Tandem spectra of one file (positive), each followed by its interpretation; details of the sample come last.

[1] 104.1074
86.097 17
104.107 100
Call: Composition C5H14NO+; not identified further. Eluted at 17 s.
Assigned peaks: m/z 86.097 C5H12N+ (loss of H2O); m/z 104.107 C5H14NO+ (precursor)

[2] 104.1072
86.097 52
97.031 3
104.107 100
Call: Composition C5H14NO+; not identified further. Eluted at 18 s.
Assigned peaks: m/z 86.097 C5H12N+ (loss of H2O); m/z 104.107 C5H14NO+ (precursor)

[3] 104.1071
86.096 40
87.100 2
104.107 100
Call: Composition C5H14NO+; not identified further. Eluted at 19 s.
Assigned peaks: m/z 86.096 C5H12N+ (loss of H2O); m/z 104.107 C5H14NO+ (precursor)

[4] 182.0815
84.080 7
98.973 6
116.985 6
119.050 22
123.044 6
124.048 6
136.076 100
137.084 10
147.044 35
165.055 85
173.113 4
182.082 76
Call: Level 2: Tyrosine | C9H11NO3 | [M+H]+ | NC(Cc1ccc(O)cc1)C(=O)O. Eluted at 19 s.
Assigned peaks: m/z 119.050 C8H7O+ (loss of CH5NO2); m/z 123.044 C7H7O2+ (loss of C2H5NO); m/z 136.076 C8H10NO+ (loss of CH2O2); m/z 147.044 C9H7O2+ (loss of H2O + NH3); m/z 165.055 C9H9O3+ (loss of NH3); m/z 182.082 C9H12NO3+ (precursor)

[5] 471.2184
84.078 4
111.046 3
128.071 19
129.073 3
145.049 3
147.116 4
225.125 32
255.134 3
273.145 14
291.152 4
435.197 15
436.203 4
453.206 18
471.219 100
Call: Composition C18H35N2O12+; not identified further. Eluted at 19 s.
Assigned peaks: m/z 128.071 C6H10NO2+; m/z 145.049 C6H9O4+; m/z 147.116 C11H15+; m/z 255.134 C12H19N2O4+; m/z 273.145 C12H21N2O5+; m/z 291.152 C12H23N2O6+; m/z 435.197 C18H31N2O10+ (loss of 2 H2O); m/z 453.206 C18H33N2O11+ (loss of H2O); m/z 471.219 C18H35N2O12+ (precursor)

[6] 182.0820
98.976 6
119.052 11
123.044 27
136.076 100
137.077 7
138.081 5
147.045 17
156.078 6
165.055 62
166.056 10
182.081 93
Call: [M+H]+ of Tyrosine (C9H11NO3); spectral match. NC(Cc1ccc(O)cc1)C(=O)O. Eluted at 20 s.
Assigned peaks: m/z 123.044 C7H7O2+ (loss of C2H5NO); m/z 136.076 C8H10NO+ (loss of CH2O2); m/z 147.045 C9H7O2+ (loss of H2O + NH3); m/z 165.055 C9H9O3+ (loss of NH3); m/z 182.081 C9H12NO3+ (precursor)

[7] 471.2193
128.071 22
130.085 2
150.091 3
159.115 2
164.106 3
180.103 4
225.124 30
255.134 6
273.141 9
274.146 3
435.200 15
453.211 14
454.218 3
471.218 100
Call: Composition C18H35N2O12+; not identified further. Eluted at 21 s.
Assigned peaks: m/z 128.071 C6H10NO2+; m/z 130.085 C6H12NO2+; m/z 150.091 C9H12NO+; m/z 159.115 C12H15+; m/z 164.106 C10H14NO+; m/z 180.103 C10H14NO2+; m/z 225.124 C11H17N2O3+; m/z 255.134 C12H19N2O4+; m/z 435.200 C18H31N2O10+ (loss of 2 H2O); m/z 453.211 C18H33N2O11+ (loss of H2O); m/z 471.218 C18H35N2O12+ (precursor)

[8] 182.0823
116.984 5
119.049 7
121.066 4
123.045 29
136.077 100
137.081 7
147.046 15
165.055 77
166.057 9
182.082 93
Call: Putatively Tyrosine (C9H11NO3, [M+H]+): NC(Cc1ccc(O)cc1)C(=O)O. Eluted at 21 s.
Assigned peaks: m/z 119.049 C8H7O+ (loss of CH5NO2); m/z 121.066 C8H9O+ (loss of CH3NO2); m/z 123.045 C7H7O2+ (loss of C2H5NO); m/z 136.077 C8H10NO+ (loss of CH2O2); m/z 165.055 C9H9O3+ (loss of NH3); m/z 182.082 C9H12NO3+ (precursor)

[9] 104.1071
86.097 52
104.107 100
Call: Composition C5H14NO+; not identified further. Eluted at 22 s.
Assigned peaks: m/z 86.097 C5H12N+ (loss of H2O); m/z 104.107 C5H14NO+ (precursor)

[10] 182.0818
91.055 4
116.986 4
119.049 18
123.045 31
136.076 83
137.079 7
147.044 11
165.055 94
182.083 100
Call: C9H11NO3, seen as [M+H]+. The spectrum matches Tyrosine, NC(Cc1ccc(O)cc1)C(=O)O (MSI level 2). Eluted at 22 s.
Assigned peaks: m/z 119.049 C8H7O+ (loss of CH5NO2); m/z 123.045 C7H7O2+ (loss of C2H5NO); m/z 136.076 C8H10NO+ (loss of CH2O2); m/z 147.044 C9H7O2+ (loss of H2O + NH3); m/z 165.055 C9H9O3+ (loss of NH3); m/z 182.083 C9H12NO3+ (precursor)

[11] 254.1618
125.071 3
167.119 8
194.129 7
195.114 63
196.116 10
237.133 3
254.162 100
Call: Likely formula C11H19N5O2 ([M+H]+, ion C11H20N5O2+). Class: Carboxylic acids and derivatives. Eluted at 22 s.
Candidates for C11H19N5O2 [M+H]+, with the chance of each: Verpacamide A, NC(N)=NCCCC1NC(=O)C2CCCN2C1=O: 0.35; none of these: 0.65
Assigned peaks: m/z 125.071 C6H9N2O+; m/z 167.119 C9H15N2O+ (loss of C2H5N3O); m/z 194.129 C10H16N3O+ (loss of CH4N2O); m/z 195.114 C10H15N2O2+ (loss of CH5N3); m/z 237.133 C11H17N4O2+ (loss of NH3); m/z 254.162 C11H20N5O2+ (precursor)

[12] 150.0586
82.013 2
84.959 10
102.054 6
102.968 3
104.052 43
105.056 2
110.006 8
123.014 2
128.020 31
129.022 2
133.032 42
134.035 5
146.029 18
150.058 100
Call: Methionine, CSCCC(N)C(=O)O; C5H11NO2S, [M+H]+. No standard was run. Eluted at 23 s.
Candidates for C5H11NO2S [M+H]+, with the chance of each: Methionine, CSCCC(N)C(=O)O: 0.91; none of these: 0.09
Assigned peaks: m/z 102.054 C4H8NO2+ (loss of CH4S); m/z 104.052 C4H10NS+ (loss of CH2O2); m/z 133.032 C5H9O2S+ (loss of NH3); m/z 150.058 C5H12NO2S+ (precursor)

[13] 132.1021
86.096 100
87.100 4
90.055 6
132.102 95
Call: Likely formula C6H13NO2 ([M+H]+, ion C6H14NO2+). Eluted at 24 s.
Candidates for C6H13NO2 [M+H]+, with the chance of each: 2-(propylamino)propanoic acid, CCCNC(C)C(=O)O: 0.05; Leucine, CC(C)CC(N)C(=O)O: 0.05; none of these: 0.90
Assigned peaks: m/z 86.096 C5H12N+ (loss of CH2O2); m/z 90.055 C3H8NO2+ (loss of C3H6); m/z 132.102 C6H14NO2+ (precursor)

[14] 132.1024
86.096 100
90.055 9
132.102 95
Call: Likely formula C6H13NO2 ([M+H]+, ion C6H14NO2+). Class: Carboxylic acids and derivatives. Eluted at 25 s.
Candidates for C6H13NO2 [M+H]+, with the chance of each: 2-(propylamino)propanoic acid, CCCNC(C)C(=O)O: 0.05; Leucine, CC(C)CC(N)C(=O)O: 0.05; none of these: 0.90
Assigned peaks: m/z 86.096 C5H12N+ (loss of CH2O2); m/z 90.055 C3H8NO2+ (loss of C3H6); m/z 132.102 C6H14NO2+ (precursor)

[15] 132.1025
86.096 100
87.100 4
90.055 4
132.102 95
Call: Likely formula C6H13NO2 ([M+H]+, ion C6H14NO2+). Eluted at 26 s.
Candidates for C6H13NO2 [M+H]+, with the chance of each: 2-(propylamino)propanoic acid, CCCNC(C)C(=O)O: 0.05; Leucine, CC(C)CC(N)C(=O)O: 0.05; none of these: 0.90
Assigned peaks: m/z 86.096 C5H12N+ (loss of CH2O2); m/z 90.055 C3H8NO2+ (loss of C3H6); m/z 132.102 C6H14NO2+ (precursor)

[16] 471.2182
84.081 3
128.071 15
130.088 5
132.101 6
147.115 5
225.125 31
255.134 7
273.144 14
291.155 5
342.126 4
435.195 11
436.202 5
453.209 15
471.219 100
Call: Composition C18H35N2O12+; not identified further. Eluted at 28 s.
Assigned peaks: m/z 84.081 C5H10N+; m/z 128.071 C6H10NO2+; m/z 132.101 C6H14NO2+; m/z 255.134 C12H19N2O4+; m/z 273.144 C12H21N2O5+; m/z 291.155 C12H23N2O6+; m/z 435.195 C18H31N2O10+ (loss of 2 H2O); m/z 453.209 C18H33N2O11+ (loss of H2O); m/z 471.219 C18H35N2O12+ (precursor)

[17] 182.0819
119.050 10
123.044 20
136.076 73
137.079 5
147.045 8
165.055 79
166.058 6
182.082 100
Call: Neutral formula C9H11NO3 ([M+H]+); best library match Tyrosine, SMILES NC(Cc1ccc(O)cc1)C(=O)O. Eluted at 29 s.
Assigned peaks: m/z 119.050 C8H7O+ (loss of CH5NO2); m/z 123.044 C7H7O2+ (loss of C2H5NO); m/z 136.076 C8H10NO+ (loss of CH2O2); m/z 147.045 C9H7O2+ (loss of H2O + NH3); m/z 165.055 C9H9O3+ (loss of NH3); m/z 182.082 C9H12NO3+ (precursor)

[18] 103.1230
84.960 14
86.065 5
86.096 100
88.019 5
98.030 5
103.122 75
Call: Likely formula C5H14N2 ([M+H]+, ion C5H15N2+). Class: Organonitrogen compounds. Eluted at 29 s.
Candidates for C5H14N2 [M+H]+, with the chance of each: Cadaverine, NCCCCCN: 0.37; Dimethylaminopropylamine, CN(C)CCCN: 0.05; none of these: 0.58
Assigned peaks: m/z 86.096 C5H12N+ (loss of NH3); m/z 103.122 C5H15N2+ (precursor)

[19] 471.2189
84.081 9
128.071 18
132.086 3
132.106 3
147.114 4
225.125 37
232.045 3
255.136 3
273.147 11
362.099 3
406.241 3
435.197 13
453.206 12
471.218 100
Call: Composition C18H35N2O12+; not identified further. Eluted at 29 s.
Assigned peaks: m/z 84.081 C5H10N+; m/z 128.071 C6H10NO2+; m/z 147.114 C6H15N2O2+; m/z 232.045 C8H10NO7+; m/z 435.197 C18H31N2O10+ (loss of 2 H2O); m/z 453.206 C18H33N2O11+ (loss of H2O); m/z 471.218 C18H35N2O12+ (precursor)

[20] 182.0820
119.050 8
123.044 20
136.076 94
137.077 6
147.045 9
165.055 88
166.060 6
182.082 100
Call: Tyrosine, C9H11NO3, [M+H]+, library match (level 2). SMILES NC(Cc1ccc(O)cc1)C(=O)O. Eluted at 30 s.
Assigned peaks: m/z 119.050 C8H7O+ (loss of CH5NO2); m/z 123.044 C7H7O2+ (loss of C2H5NO); m/z 136.076 C8H10NO+ (loss of CH2O2); m/z 147.045 C9H7O2+ (loss of H2O + NH3); m/z 165.055 C9H9O3+ (loss of NH3); m/z 182.082 C9H12NO3+ (precursor)

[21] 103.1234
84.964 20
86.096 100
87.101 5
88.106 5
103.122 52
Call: Likely formula C5H14N2 ([M+H]+, ion C5H15N2+). Class: Organonitrogen compounds. Eluted at 30 s.
Candidates for C5H14N2 [M+H]+, with the chance of each: Cadaverine, NCCCCCN: 0.32; Dimethylaminopropylamine, CN(C)CCCN: 0.06; none of these: 0.62
Assigned peaks: m/z 86.096 C5H12N+ (loss of NH3); m/z 103.122 C5H15N2+ (precursor)

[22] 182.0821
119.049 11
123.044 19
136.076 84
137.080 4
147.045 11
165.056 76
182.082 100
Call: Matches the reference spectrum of Tyrosine. Formula C9H11NO3, ion [M+H]+, structure NC(Cc1ccc(O)cc1)C(=O)O. Eluted at 31 s.
Assigned peaks: m/z 119.049 C8H7O+ (loss of CH5NO2); m/z 123.044 C7H7O2+ (loss of C2H5NO); m/z 136.076 C8H10NO+ (loss of CH2O2); m/z 147.045 C9H7O2+ (loss of H2O + NH3); m/z 165.056 C9H9O3+ (loss of NH3); m/z 182.082 C9H12NO3+ (precursor)

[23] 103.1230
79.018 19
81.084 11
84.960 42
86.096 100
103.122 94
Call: Likely formula C5H14N2 ([M+H]+, ion C5H15N2+). Eluted at 32 s.
Candidates for C5H14N2 [M+H]+, with the chance of each: Cadaverine, NCCCCCN: 0.37; Dimethylaminopropylamine, CN(C)CCCN: 0.04; none of these: 0.59
Assigned peaks: m/z 86.096 C5H12N+ (loss of NH3); m/z 103.122 C5H15N2+ (precursor)

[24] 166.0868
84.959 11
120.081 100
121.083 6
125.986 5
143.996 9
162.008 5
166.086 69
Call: Phenylalanine, NC(Cc1ccccc1)C(=O)O; C9H11NO2, [M+H]+. No standard was run. Eluted at 33 s.
Candidates for C9H11NO2 [M+H]+, with the chance of each: Phenylalanine, NC(Cc1ccccc1)C(=O)O: 0.90; none of these: 0.10
Assigned peaks: m/z 120.081 C8H10N+ phenylalanine immonium; m/z 166.086 C9H12NO2+ (precursor)

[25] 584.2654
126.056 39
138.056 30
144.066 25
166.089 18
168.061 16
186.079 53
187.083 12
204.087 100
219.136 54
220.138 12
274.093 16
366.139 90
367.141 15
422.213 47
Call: Likely formula C23H41N3O14 ([M+H]+, ion C23H42N3O14+). Eluted at 52 s.
Assigned peaks: m/z 126.056 C6H8NO2+; m/z 138.056 C7H8NO2+; m/z 144.066 C6H10NO3+; m/z 168.061 C3H10N3O5+; m/z 204.087 C8H14NO5+; m/z 274.093 C11H16NO7+; m/z 366.139 C14H24NO10+; m/z 422.213 C17H32N3O9+

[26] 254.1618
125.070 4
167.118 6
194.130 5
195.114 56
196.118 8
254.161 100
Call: Likely formula C11H19N5O2 ([M+H]+, ion C11H20N5O2+). Class: Carboxylic acids and derivatives. Eluted at 55 s.
Candidates for C11H19N5O2 [M+H]+, with the chance of each: Verpacamide A, NC(N)=NCCCC1NC(=O)C2CCCN2C1=O: 0.59; none of these: 0.41
Assigned peaks: m/z 125.070 C6H9N2O+; m/z 167.118 C9H15N2O+ (loss of C2H5N3O); m/z 194.130 C10H16N3O+ (loss of CH4N2O); m/z 195.114 C10H15N2O2+ (loss of CH5N3); m/z 254.161 C11H20N5O2+ (precursor)

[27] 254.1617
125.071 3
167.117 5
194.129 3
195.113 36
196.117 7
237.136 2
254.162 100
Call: Likely formula C11H19N5O2 ([M+H]+, ion C11H20N5O2+). Class: Carboxylic acids and derivatives. Eluted at 56 s.
Candidates for C11H19N5O2 [M+H]+, with the chance of each: Verpacamide A, NC(N)=NCCCC1NC(=O)C2CCCN2C1=O: 0.51; none of these: 0.49
Assigned peaks: m/z 125.071 C6H9N2O+; m/z 167.117 C9H15N2O+ (loss of C2H5N3O); m/z 194.129 C10H16N3O+ (loss of CH4N2O); m/z 195.113 C10H15N2O2+ (loss of CH5N3); m/z 237.136 C11H17N4O2+ (loss of NH3); m/z 254.162 C11H20N5O2+ (precursor)

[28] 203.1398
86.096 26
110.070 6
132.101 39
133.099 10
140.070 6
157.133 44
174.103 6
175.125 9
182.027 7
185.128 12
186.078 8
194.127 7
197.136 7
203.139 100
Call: Likely formula C9H18N2O3 ([M+H]+, ion C9H19N2O3+). Class: Carboxylic acids and derivatives. Eluted at 83 s.
Candidates for C9H18N2O3 [M+H]+, with the chance of each: Ala-Ile, CCC(C)C(NC(=O)C(C)N)C(=O)O: 0.17; Ala-Leu, CC(C)CC(NC(=O)C(C)N)C(=O)O: 0.08; H-Beta-Ala-Leu-OH, CC(C)CC(NC(=O)CCN)C(=O)O: 0.05; none of these: 0.70
Assigned peaks: m/z 86.096 C5H12N+; m/z 132.101 C6H14NO2+ (loss of C3H5NO); m/z 140.070 C7H10NO2+ (loss of C2H9NO); m/z 157.133 C8H17N2O+ (loss of CH2O2); m/z 185.128 C9H17N2O2+ (loss of H2O); m/z 203.139 C9H19N2O3+ (precursor)

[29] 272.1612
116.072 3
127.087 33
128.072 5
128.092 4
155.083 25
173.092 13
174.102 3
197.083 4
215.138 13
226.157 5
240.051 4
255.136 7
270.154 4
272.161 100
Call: Ion formula probably C12H22N3O4+. Eluted at 84 s.
Assigned peaks: m/z 116.072 C5H10NO2+; m/z 127.087 C6H11N2O+; m/z 128.072 C6H10NO2+; m/z 155.083 C7H11N2O2+; m/z 173.092 C7H13N2O3+ (loss of C5H9NO); m/z 174.102 C10H12N3+ (loss of C2H10O4); m/z 215.138 C10H19N2O3+ (loss of C2H3NO); m/z 255.136 C12H19N2O4+ (loss of NH3); m/z 272.161 C12H22N3O4+ (precursor)

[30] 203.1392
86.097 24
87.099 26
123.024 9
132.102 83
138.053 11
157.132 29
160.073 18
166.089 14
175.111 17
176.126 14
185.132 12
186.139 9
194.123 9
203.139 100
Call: Likely formula C9H18N2O3 ([M+H]+, ion C9H19N2O3+). Class: Carboxylic acids and derivatives. Eluted at 91 s.
Candidates for C9H18N2O3 [M+H]+, with the chance of each: Ala-Leu, CC(C)CC(NC(=O)C(C)N)C(=O)O: 0.34; Ala-Ile, CCC(C)C(NC(=O)C(C)N)C(=O)O: 0.14; H-Beta-Ala-Leu-OH, CC(C)CC(NC(=O)CCN)C(=O)O: 0.07; none of these: 0.45
Assigned peaks: m/z 86.097 C5H12N+; m/z 132.102 C6H14NO2+ (loss of C3H5NO); m/z 157.132 C8H17N2O+ (loss of CH2O2); m/z 176.126 C8H18NO3+ (loss of HCN); m/z 203.139 C9H19N2O3+ (precursor)

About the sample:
Source: Mus musculus
Mass spectrometer: maXis
Preparation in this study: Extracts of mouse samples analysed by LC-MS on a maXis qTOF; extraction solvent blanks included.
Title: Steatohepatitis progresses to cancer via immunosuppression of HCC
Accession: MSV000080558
